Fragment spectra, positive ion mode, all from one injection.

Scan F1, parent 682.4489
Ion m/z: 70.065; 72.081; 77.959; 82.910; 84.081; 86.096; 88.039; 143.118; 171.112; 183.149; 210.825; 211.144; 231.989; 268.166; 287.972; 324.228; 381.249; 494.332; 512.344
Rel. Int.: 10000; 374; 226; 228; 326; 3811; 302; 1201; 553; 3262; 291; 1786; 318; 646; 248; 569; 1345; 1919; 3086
ann: C4H8N+; -; -; -; -; C5H12N+; -; C7H15N2O+; C8H15N2O2+; C10H19N2O+; -; C11H19N2O2+; -; C13H22N3O3+; -; C17H30N3O3+; -; C25H44N5O5+; C25H46N5O6+
Annotation: Ion C33H60N7O8+, likely [M+H]+ of C33H59N7O8; structure open. Estimated probability 0.99. RT = 5.0 min

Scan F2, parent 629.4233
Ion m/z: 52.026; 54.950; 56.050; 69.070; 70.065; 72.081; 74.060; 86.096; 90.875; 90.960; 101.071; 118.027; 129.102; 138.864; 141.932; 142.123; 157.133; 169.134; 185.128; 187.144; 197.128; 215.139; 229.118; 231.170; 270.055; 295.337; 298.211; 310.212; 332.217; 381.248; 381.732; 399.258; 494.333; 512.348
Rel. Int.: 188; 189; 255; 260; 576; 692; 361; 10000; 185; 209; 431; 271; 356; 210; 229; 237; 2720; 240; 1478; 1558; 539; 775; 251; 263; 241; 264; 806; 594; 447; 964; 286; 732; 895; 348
ann: -; -; -; -; C4H8N+; C4H10N+; -; C5H12N+; -; -; C4H9N2O+; -; -; -; -; -; C8H17N2O+; -; C9H17N2O2+; C9H19N2O2+; C10H17N2O2+; C10H19N2O3+; -; -; -; -; -; C16H28N3O3+; C15H30N3O5+; -; -; C19H35N4O5+; C25H44N5O5+; -
Annotation: Ion C30H57N6O8+, likely [M+H]+ of C30H56N6O8; structure open. Estimated probability 0.98. RT = 4.8 min

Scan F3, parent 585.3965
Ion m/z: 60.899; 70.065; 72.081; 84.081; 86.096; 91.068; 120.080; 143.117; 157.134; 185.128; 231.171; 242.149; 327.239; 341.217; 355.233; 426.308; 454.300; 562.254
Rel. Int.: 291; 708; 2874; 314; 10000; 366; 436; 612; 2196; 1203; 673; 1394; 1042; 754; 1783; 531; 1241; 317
ann: -; C4H8N+; C4H10N+; -; C5H12N+; -; C8H10N+; C7H15N2O+; C8H17N2O+; C9H17N2O2+; C11H23N2O3+; C11H20N3O3+; C16H31N4O3+; C16H29N4O4+; C17H31N4O4+; C21H40N5O4+; C22H40N5O5+; -
Annotation: Ion C28H53N6O7+, likely [M+H]+ of C28H52N6O7; structure open. Likely class: Carboxylic acids and derivatives. Estimated probability 0.98. RT = 4.8 min

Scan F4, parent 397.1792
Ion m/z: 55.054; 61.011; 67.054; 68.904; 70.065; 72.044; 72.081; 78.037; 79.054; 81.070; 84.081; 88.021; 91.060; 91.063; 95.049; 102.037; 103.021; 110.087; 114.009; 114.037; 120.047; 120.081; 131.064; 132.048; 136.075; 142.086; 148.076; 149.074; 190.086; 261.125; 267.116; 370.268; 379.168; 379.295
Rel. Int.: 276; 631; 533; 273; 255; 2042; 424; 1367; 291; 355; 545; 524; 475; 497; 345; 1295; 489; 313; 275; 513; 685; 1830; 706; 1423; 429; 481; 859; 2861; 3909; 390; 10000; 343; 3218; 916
ann: -; C2H5S+; C5H7+; -; -; C3H6NO+; C4H10N+; C2H8NS+; -; -; C5H10N+; C3H6NS+; -; -; -; C4H8NS+; C4H7OS+; -; -; C5H8NS+; C4H10NOS+; C8H10N+; C5H11N2S+; C5H10NOS+; C8H10NO+; C7H12NO2+; C9H10NO+; C5H13N2OS+; C11H12NO2+; -; C13H19N2O2S+; -; C19H27N2O4S+; -
Annotation: Ion C19H29N2O5S+, likely [M+H]+ of C19H28N2O5S; structure open. Estimated probability 0.99. RT = 5.1 min.
Structure candidates for C19H28N2O5S [M+H]+, most likely first: CC(C)(CO)C(O)C(=O)NCCC(=O)NCCSC(=O)Cc1ccccc1 (in silico), p=24%; not listed, p=76%

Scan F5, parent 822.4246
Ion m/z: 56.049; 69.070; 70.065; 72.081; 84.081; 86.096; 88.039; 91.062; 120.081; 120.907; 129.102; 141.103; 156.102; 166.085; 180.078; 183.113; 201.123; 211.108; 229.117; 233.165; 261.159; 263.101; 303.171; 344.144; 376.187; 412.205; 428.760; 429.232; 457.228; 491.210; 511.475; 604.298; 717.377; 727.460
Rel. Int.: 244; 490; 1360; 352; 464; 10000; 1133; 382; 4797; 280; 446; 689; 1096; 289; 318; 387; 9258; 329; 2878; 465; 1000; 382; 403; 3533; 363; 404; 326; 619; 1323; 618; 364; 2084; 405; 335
ann: -; C5H9+; C4H8N+; -; C5H10N+; C5H12N+; C3H6NO2+; -; C8H10N+; -; C6H13N2O+; C7H13N2O+; C8H14NO2+; -; -; -; C9H17N2O3+; -; C10H17N2O4+; C14H21N2O+; C15H21N2O2+; -; C17H23N2O3+; -; -; -; -; -; -; C18H31N6O10+; -; -; -; -
Annotation: Ion C38H60N7O13+, likely [M+H]+ of C38H59N7O13; structure open. Likely class: Polypeptides. Estimated probability 0.96. RT = 4.8 min

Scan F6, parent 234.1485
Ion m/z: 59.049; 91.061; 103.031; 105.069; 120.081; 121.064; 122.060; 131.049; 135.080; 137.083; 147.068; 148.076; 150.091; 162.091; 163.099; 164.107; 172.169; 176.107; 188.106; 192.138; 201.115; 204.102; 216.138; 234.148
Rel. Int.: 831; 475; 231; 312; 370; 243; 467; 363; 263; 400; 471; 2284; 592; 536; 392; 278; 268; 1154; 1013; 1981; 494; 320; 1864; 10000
ann: C3H7O+; -; -; C8H9+; C8H10N+; C8H9O+; C7H8NO+; C9H7O+; C9H11O+; C8H11NO+•; C9H9NO+•; C9H10NO+; C9H12NO+; C10H12NO+; C10H13NO+•; C10H14NO+; -; C11H14NO+; C12H14NO+; C12H18NO+; C13H15NO+•; C12H14NO2+; C14H18NO+; precursor
Annotation: Ion formula C14H20NO2+; adduct and structure open. Estimated probability 0.97. RT = 4.7 min

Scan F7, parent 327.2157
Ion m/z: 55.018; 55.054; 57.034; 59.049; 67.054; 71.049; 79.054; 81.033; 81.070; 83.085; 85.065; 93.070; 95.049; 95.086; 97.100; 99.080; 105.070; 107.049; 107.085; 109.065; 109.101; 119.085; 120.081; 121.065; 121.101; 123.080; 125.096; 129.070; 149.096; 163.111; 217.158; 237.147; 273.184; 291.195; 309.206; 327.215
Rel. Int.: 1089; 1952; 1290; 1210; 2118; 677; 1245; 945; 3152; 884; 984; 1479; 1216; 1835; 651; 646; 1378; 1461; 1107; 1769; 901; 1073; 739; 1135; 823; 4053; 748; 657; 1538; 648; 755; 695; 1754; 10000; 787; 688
ann: C3H3O+; C4H7+; C3H5O+; C3H7O+; C5H7+; C4H7O+; C6H7+; C5H5O+; C6H9+; C6H11+; C5H9O+; C7H9+; C6H7O+; C7H11+; C7H13+; C6H11O+; C8H9+; C7H7O+; C8H11+; C7H9O+; C8H13+; C9H11+; -; C8H9O+; C9H13+; C8H11O+; C8H13O+; C10H9+; C10H13O+; C11H15O+; C15H21O+; -; C18H25O2+; C18H27O3+; C18H29O4+; precursor
Annotation: Ion formula C18H31O5+; adduct and structure open. Estimated probability 1.00. RT = 4.9 min

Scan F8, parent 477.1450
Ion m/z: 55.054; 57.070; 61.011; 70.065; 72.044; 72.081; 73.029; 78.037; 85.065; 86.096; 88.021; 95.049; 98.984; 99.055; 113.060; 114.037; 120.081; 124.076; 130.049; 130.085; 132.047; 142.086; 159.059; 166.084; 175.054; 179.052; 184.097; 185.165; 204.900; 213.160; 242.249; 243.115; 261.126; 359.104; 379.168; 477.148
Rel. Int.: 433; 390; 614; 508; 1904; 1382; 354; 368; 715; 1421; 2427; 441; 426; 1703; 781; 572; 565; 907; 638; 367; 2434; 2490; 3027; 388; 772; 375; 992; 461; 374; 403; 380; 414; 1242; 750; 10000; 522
ann: C4H7+; -; C2H5S+; C4H8N+; C3H6NO+; C4H10N+; -; -; C5H9O+; C5H12N+; C3H6NS+; C6H7O+; H4O4P+; C4H7N2O+; C6H9O2+; C5H8NS+; C8H10N+; C7H10NO+; C5H8NO3+; -; C5H10NOS+; C7H12NO2+; C6H11N2OS+; -; -; -; C9H14NO3+; C10H21N2O+; -; C11H21N2O2+; -; -; C11H21N2O3S+; C11H24N2O7PS+; C19H27N2O4S+; precursor
Annotation: Ion C19H30N2O8PS+, likely [M+H]+ of C19H29N2O8PS; structure open. Likely class: Carboxylic acids and derivatives. Estimated probability 0.97. RT = 4.7 min.
Structure candidates for C19H29N2O8PS [M+H]+, most likely first: CC(C)(COP(=O)(O)O)C(O)C(=O)NCCC(=O)NCCSC(=O)Cc1ccccc1 (in silico), p=23%; not listed, p=77%

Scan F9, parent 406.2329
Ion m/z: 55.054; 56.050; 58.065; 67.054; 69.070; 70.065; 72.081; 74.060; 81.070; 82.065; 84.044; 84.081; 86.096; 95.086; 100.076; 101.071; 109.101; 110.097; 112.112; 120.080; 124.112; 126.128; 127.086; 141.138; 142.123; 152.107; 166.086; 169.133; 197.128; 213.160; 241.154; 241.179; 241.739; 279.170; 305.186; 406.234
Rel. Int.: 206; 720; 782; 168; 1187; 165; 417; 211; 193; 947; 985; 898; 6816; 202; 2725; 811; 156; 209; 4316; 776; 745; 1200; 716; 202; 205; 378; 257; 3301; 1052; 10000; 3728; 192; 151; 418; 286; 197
ann: -; C3H6N+; C3H8N+; -; C5H9+; -; C4H10N+; -; -; C5H8N+; C4H6NO+; C5H10N+; C5H12N+; -; C5H10NO+; C4H9N2O+; -; -; C7H14N+; C8H10N+; C8H14N+; C8H16N+; C6H11N2O+; -; -; -; -; C9H17N2O+; C10H17N2O2+; C11H21N2O2+; C12H21N2O3+; -; -; C15H23N2O3+; -; precursor
Annotation: Ion C21H32N3O5+, likely [M+H]+ of C21H31N3O5; structure open. Estimated probability 0.97. RT = 4.9 min

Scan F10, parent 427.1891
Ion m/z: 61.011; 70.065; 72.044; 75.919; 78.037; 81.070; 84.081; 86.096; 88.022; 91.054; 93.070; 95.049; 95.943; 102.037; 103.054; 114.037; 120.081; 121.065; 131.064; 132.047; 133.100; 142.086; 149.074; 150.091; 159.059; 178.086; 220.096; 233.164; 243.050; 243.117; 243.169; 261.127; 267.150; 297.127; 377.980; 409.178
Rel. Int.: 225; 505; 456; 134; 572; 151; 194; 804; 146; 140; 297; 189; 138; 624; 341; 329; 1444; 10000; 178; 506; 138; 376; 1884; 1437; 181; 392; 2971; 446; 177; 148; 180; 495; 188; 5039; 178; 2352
ann: -; C4H8N+; C3H6NO+; -; C2H8NS+; -; -; C5H12N+; -; -; -; -; -; C4H8NS+; -; -; C8H10N+; C8H9O+; -; C5H10NOS+; -; -; C5H13N2OS+; C9H12NO+; -; -; C12H14NO3+; C14H21N2O+; -; -; -; -; -; C14H21N2O3S+; -; C20H29N2O5S+
Annotation: Ion C20H31N2O6S+, likely [M+H]+ of C20H30N2O6S; structure open. Estimated probability 0.96. RT = 4.7 min

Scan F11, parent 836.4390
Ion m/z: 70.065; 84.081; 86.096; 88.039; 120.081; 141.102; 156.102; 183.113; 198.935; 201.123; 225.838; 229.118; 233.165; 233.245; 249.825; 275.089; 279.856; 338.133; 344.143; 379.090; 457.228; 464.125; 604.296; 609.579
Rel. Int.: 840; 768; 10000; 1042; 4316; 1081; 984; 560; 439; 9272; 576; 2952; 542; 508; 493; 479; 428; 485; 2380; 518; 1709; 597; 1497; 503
ann: C4H8N+; C5H10N+; C5H12N+; C3H6NO2+; C8H10N+; C7H13N2O+; C8H14NO2+; C9H15N2O2+; -; C9H17N2O3+; -; C10H17N2O4+; C14H21N2O+; C10H29N6+; -; C11H11N6O3+; -; -; C26H18N+; -; -; C15H22N5O12+; -; -
Annotation: Ion C39H62N7O13+, likely [M+H]+ of C39H61N7O13; structure open. Likely class: Polypeptides. Estimated probability 0.93. RT = 5.0 min

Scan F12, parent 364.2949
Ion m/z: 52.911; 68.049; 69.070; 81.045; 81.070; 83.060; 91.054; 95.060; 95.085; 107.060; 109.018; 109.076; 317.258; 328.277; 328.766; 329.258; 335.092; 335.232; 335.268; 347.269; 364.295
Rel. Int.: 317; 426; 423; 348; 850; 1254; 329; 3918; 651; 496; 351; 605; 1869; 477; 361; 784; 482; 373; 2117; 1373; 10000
ann: -; C4H6N+; C5H9+; C4H5N2+; C6H9+; C4H7N2+; C7H7+; C5H7N2+; C7H11+; C6H7N2+; -; C6H9N2+; C20H33N2O+; -; -; C21H33N2O+; -; -; C20H35N2O2+; C21H35N2O2+; precursor
Annotation: Ion formula C21H38N3O2+; adduct and structure open. Estimated probability 0.97. RT = 4.9 min

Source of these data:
Organism or sample type: Mus musculus
Acquired on: Q Exactive
Study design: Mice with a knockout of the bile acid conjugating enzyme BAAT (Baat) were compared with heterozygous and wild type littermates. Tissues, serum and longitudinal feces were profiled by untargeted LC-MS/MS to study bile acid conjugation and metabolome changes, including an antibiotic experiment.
Genotype: heterozygous Baat knockout
Extract: 70% methanol
Material: feces
Dataset: BAAT knockout mouse metabolome
